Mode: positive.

{"spectrumId": 1, "pepmass": 224.1284, "charge": "1+", "mz": [224.1284, 200.9730, 180.1021, 162.0917, 155.9753, 135.1044, 134.0966, 132.9588, 124.0757, 122.0967, 120.0809, 106.0653, 95.0493, 93.0701, 91.0543, 79.0543, 67.9351, 53.0389], "rel_int": [100, 8, 88, 42, 5, 9, 31, 5, 5, 12, 5, 11, 6, 4, 7, 19, 3, 5], "ion": ["C12H18NO3+ (precursor)", "", "C10H14NO2+ (C2H4O lost)", "C10H12NO+ (C2H6O2 lost)", "", "C9H13N+•", "C9H12N+ (C3H6O3 lost)", "", "C7H10NO+", "C8H12N+", "C8H10N+", "C7H8N+", "C6H7O+", "", "C7H7+", "C6H7+", "", "C4H5+"]}
Annotation: Ion formula C12H18NO3+; adduct and structure open. RT = 6.1 min CE 57.

{"spectrumId": 2, "pepmass": 162.1127, "charge": "1+", "mz": [162.1127, 144.1022, 118.0865, 100.0758, 88.0759, 74.0601, 72.0809, 71.0732, 70.0653, 58.0653], "rel_int": [100, 1, 3, 12, 1, 1, 5, 1, 7, 3], "ion": ["C7H16NO3+ (precursor)", "C7H14NO2+ (H2O lost)", "C5H12NO2+ (C2H4O lost)", "C5H10NO+ (C2H6O2 lost)", "C4H10NO+ (C3H6O2 lost)", "C3H8NO+ (C4H8O2 lost)", "C4H10N+ (C3H6O3 lost)", "", "C4H8N+ (C3H8O3 lost)", "C3H8N+"]}
Annotation: Ion formula C7H16NO3+; adduct and structure open. RT = 5.8 min CE 57.

{"spectrumId": 3, "pepmass": 275.1428, "charge": "1+", "mz": [275.1427, 258.1162, 229.1373, 212.1104, 154.1229, 151.0578, 135.0808, 132.0116, 109.1014, 97.0108, 93.0700, 91.0545, 86.0061, 79.0545, 76.0219, 67.0545, 58.9953, 56.0498], "rel_int": [100, 16, 5, 13, 16, 5, 6, 16, 6, 16, 9, 8, 22, 6, 5, 12, 25, 9], "ion": ["C12H23N2O3S+ (precursor)", "C12H20NO3S+ (NH3 lost)", "C11H21N2OS+ (CH2O2 lost)", "C11H18NOS+ (CH5NO2 lost)", "C9H16NO+", "C9H11S+", "C9H11O+", "C4H6NO2S+", "C8H13+", "C5H5S+", "C7H9+", "C7H7+", "C3H4NS+", "C6H7+", "C2H6NS+", "C5H7+", "C2H3S+", "C3H6N+"]}
Annotation: C12H23N2O3S+; most likely C12H22N2O3S as [M+H]+. No structure assigned. Likely class: Carboxylic acids and derivatives. RT = 5.9 min CE 57.
Possible structures for C12H22N2O3S [M+H]+ (probability): 0.13 NC(=O)CCCCCCCC1NC(C(=O)O)CS1 (in silico); 0.87 not listed

{"spectrumId": 4, "pepmass": 116.0708, "charge": "1+", "mz": [116.0710, 98.0714, 72.0810, 70.0653, 60.0560], "rel_int": [12, 9, 7, 100, 2], "ion": ["C5H10NO2+ (precursor)", "", "C4H10N+ (CO2 lost)", "C4H8N+ pyrrolinium (proline/pyrrolidine immonium)", ""]}
Annotation: [M+H]+ of C5H9NO2: Proline, O=C(O)C1CCCN1. Likely class: Carboxylic acids and derivatives. RT = 6.2 min CE 57.
Possible structures for C5H9NO2 [M+H]+ (probability): 0.92 Proline, O=C(O)C1CCCN1; 0.08 not listed

{"spectrumId": 5, "pepmass": 87.0918, "charge": "1+", "mz": [87.0918, 70.0653, 59.0606], "rel_int": [100, 42, 4], "ion": ["C4H11N2+ (precursor)", "C4H8N+ (NH3 lost)", "C2H7N2+ (C2H4 lost)"]}
Annotation: C4H11N2+; most likely C4H10N2 as [M+H]+. No structure assigned. RT = 6.1 min CE 57.
Possible structures for C4H10N2 [M+H]+ (probability): 0.35 Piperazine, C1CNCCN1; 0.20 pyrrolidin-3-amine, NC1CCNC1; 0.45 not listed

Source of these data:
Species named by the depositors: Eggerthella lenta
MS platform: Thermo Q Exactive HF hybrid Orbitrap
Sample metadata: chromatography: HILIC; ACQUITY UPLC BEH Amide (150 x 2.1mm,1.7um); sample: HR_c_TP3i_1; time: 44; arg group: HR; time point: TP3
Project: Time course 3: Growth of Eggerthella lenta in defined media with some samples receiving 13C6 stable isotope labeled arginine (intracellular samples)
